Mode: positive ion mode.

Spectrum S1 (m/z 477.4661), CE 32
strong (>30%): 69.070 [C5H9+] 83.085 [C6H11+] 95.085 [C7H11+] 109.101 [C8H13+] 123.116 151.148 [C11H19+] 477.470 [C32H61O2+ precursor]
medium (5-30%): 55.054 [C4H7+] 57.070 [C4H9+] 67.054 [C5H7+] 71.085 [C5H11+] 81.070 [C6H9+] 85.065 [C5H9O+] 85.101 [C6H13+] 97.101 [C7H13+] 111.117 [C8H15+] 125.132 [C9H17+] 127.111 [C8H15O+] 137.132 [C10H17+] 165.163 [C12H21+] 193.195 [C14H25+] 459.462
ID: The ion is C32H61O2+. Retention time: 437 s.

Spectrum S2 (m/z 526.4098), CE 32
strong (>30%): 57.070 [C4H9+] 69.070 [C5H9+] 71.085 [C5H11+] 81.070 [C6H9+] 83.085 [C6H11+] 95.085 [C7H11+] 109.065 [C7H9O+] 109.101 [C8H13+] 123.117 135.080 [C9H11O+] 151.075 [C9H11O2+] 253.143 [C14H21O4+]
medium (5-30%): 67.054 [C5H7+] 85.065 [C5H9O+] 85.101 [C6H13+] 95.049 [C6H7O+] 97.101 [C7H13+] 111.117 [C8H15+] 123.080 141.091 [C8H13O2+] 151.148 [C11H19+] 509.461
ID: Ion C30H56NO6+, likely [M+NH4]+ of C30H52O6; structure open. Retention time: 437 s.

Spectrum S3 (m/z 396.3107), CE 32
strong (>30%): 123.044 [C7H7O2+]
medium (5-30%): 95.049 [C6H7O+] 379.283 [C23H39O4+ (NH3 lost)]
weak (<5%): 67.054 69.070 123.065
ID: Ion C23H42NO4+, likely [M+NH4]+ of C23H38O4; structure open. Retention time: 437 s.

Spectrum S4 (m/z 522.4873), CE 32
strong (>30%): 505.461 [C33H61O3+ (NH3 lost)]
medium (5-30%): 57.070 [C4H9+] 69.070 [C5H9+] 71.085 [C5H11+] 81.070 [C6H9+] 83.085 [C6H11+] 95.085 [C7H11+] 97.101 [C7H13+] 109.101 [C8H13+] 111.117 [C8H15+] 123.117 137.132 [C10H17+] 151.148 [C11H19+] 487.451 [C33H59O2+ (H2O + NH3 lost)] 506.464
weak (<5%): 55.054 [C4H7+] 67.054 [C5H7+] 85.101 107.085 111.044 [C6H7O2+] 121.101 123.080
ID: Best ion formula, uncertain: C33H64NO3+. This ion alone may not settle the call. Retention time: 439 s.

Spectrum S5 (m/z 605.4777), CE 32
strong (>30%): 109.101 [C8H13+] 299.200 [C20H27O2+]
medium (5-30%): 67.054 [C5H7+] 69.070 [C5H9+] 81.070 [C6H9+] 95.049 [C6H7O+] 95.085 [C7H11+] 119.085 [C9H11+] 127.111 [C8H15O+] 145.101 [C11H13+] 173.096 [C12H13O+] 317.212 [C20H29O3+] 573.451 [C36H61O5+ (CH4O lost)]
weak (<5%): 57.070 [C4H9+] 71.049 71.086 85.065 105.070 107.085 137.096 161.096 307.225
ID: The ion is C37H65O6+. Retention time: 439 s.

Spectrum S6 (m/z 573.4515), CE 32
strong (>30%): 109.101 [C8H13+] 299.200 [C20H27O2+]
medium (5-30%): 67.054 [C5H7+] 69.070 [C5H9+] 81.070 [C6H9+] 127.111 [C8H15O+] 145.101 [C11H13+] 173.096 [C12H13O+] 317.211 [C20H29O3+] 573.448 [C36H61O5+ precursor]
weak (<5%): 57.070 71.049 85.065 91.054 95.049 [C6H7O+] 95.085 107.085 119.085 147.080 161.096 207.137 281.190
ID: The ion is C36H61O5+. Retention time: 440 s.

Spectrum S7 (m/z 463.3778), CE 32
strong (>30%): 139.075 [C8H11O2+] 463.377 [C29H51O4+ precursor]
medium (5-30%): 57.070 [C4H9+] 69.070 [C5H9+] 71.085 [C5H11+] 81.070 [C6H9+] 83.085 [C6H11+] 85.101 [C6H13+] 95.085 [C7H11+] 97.101 [C7H13+] 109.101 [C8H13+] 123.080 125.060 [C7H9O2+] 127.075 [C7H11O2+] 177.091 [C11H13O2+] 347.330 [C24H43O+ (C5H8O3 lost)] 417.372 [C28H49O2+ (CH2O2 lost)] 445.366 [C29H49O3+ (H2O lost)]
weak (<5%): 55.054 [C4H7+] 109.065 [C7H9O+] 111.116 [C8H15+] 319.299 [C22H39O+ (C7H12O3 lost)]
ID: The ion is C29H51O4+. Retention time: 440 s.

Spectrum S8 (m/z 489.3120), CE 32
strong (>30%): 265.062 [C13H14O4P+] 321.125 [C17H22O4P+ (C12H24 lost)] 377.187 [C21H30O4P+ (C8H16 lost)] 433.249 [C25H38O4P+ (C4H8 lost)] 489.312 [C29H46O4P+ precursor]
medium (5-30%): 57.070 [C4H9+]
weak (<5%): 69.070 91.054 95.085 109.101 123.117 147.117 189.031 266.065 322.128 378.191 434.253
ID: Ion C29H46O4P+, likely [M+H]+ of C29H45O4P; structure open. Class: Organic phosphoric acids and derivatives. Retention time: 441 s.
Possible structures for C29H45O4P [M+H]+ (probability): bis(2,4-ditert-butylphenyl) methyl phosphate, COP(=O)(Oc1ccc(C(C)(C)C)cc1C(C)(C)C)Oc1ccc(C(C)(C)C)cc1C(C)(C)C, p=30%; Cc1cc(C(C)(C)C)c(OP(=O)(O)Oc2ccc(C(C)(C)C)cc2C(C)(C)C)c(C(C)(C)C)c1 (in silico), p=8%; none of these, p=62%

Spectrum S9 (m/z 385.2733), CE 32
strong (>30%): 385.273 [C25H37O3+ precursor]
medium (5-30%): 57.034 [C3H5O+] 67.054 [C5H7+] 79.054 [C6H7+] 81.070 [C6H9+] 91.054 [C7H7+] 93.070 [C7H9+] 95.085 [C7H11+] 105.070 [C8H9+] 107.085 [C8H11+] 117.070 [C9H9+] 119.085 [C9H11+] 131.085 [C10H11+]
weak (<5%): 55.054 [C4H7+] 69.070 [C5H9+] 95.049 [C6H7O+] 109.101 [C8H13+] 121.101 129.070 [C10H9+] 133.101 [C10H13+] 145.101 [C11H13+] 159.116 [C12H15+]
ID: The ion is C25H37O3+. Retention time: 442 s.

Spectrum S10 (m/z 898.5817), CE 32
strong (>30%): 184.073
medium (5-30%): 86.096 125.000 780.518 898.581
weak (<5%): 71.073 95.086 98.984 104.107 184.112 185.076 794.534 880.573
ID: Not annotated. Retention time: 443 s.

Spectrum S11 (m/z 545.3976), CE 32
strong (>30%): 149.074 [C5H13N2OS+] 415.334 [C23H47N2O2S+ (C6H10O3 lost)] 527.386 [C29H55N2O4S+ (H2O lost)]
medium (5-30%): 57.070 [C4H9+] 71.085 [C5H11+] 72.044 [C3H6NO+] 78.037 [C2H8NS+] 95.085 [C7H11+] 102.037 [C4H8NS+] 109.101 [C8H13+] 131.063 [C5H11N2S+] 132.047 [C5H10NOS+] 261.126 267.268 [C18H35O+] 338.305 [C21H40NO2+]
weak (<5%): 69.070 81.070 [C6H9+] 83.085 85.101 [C6H13+] 97.101 114.037 142.086
ID: Ion C29H57N2O5S+, likely [M+H]+ of C29H56N2O5S; structure open. Class: Fatty Acyls. Retention time: 443 s.
Possible structures for C29H56N2O5S [M+H]+ (probability): CCCCCCCCCCCCCCCCCC(=O)SCCNC(=O)CCNC(=O)C(O)C(C)(C)CO (in silico), p=21%; none of these, p=79%

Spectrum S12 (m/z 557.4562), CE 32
strong (>30%): 81.070 [C6H9+] 95.049 [C6H7O+] 95.085 [C7H11+] 109.101 [C8H13+] 123.117 133.101 [C10H13+] 145.101 [C11H13+] 159.117 [C12H15+] 201.163 [C15H21+] 283.205 [C20H27O+] 301.216 [C20H29O2+] 557.455 [C36H61O4+ precursor]
medium (5-30%): 57.070 [C4H9+] 69.070 [C5H9+] 71.085 [C5H11+] 83.085 [C6H11+] 119.085 [C9H11+] 121.101 125.060 [C7H9O2+] 205.159 [C14H21O+] 265.195 [C20H25+] 427.333
ID: The ion is C36H61O4+. Retention time: 444 s.

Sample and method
Sample origin: Mus musculus
Mass spectrometer: Thermo Q Exactive HF hybrid Orbitrap
Run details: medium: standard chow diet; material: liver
Title: Untargeted lipidomics of WT and Cyp2c44(-/-) mice liver.
Repository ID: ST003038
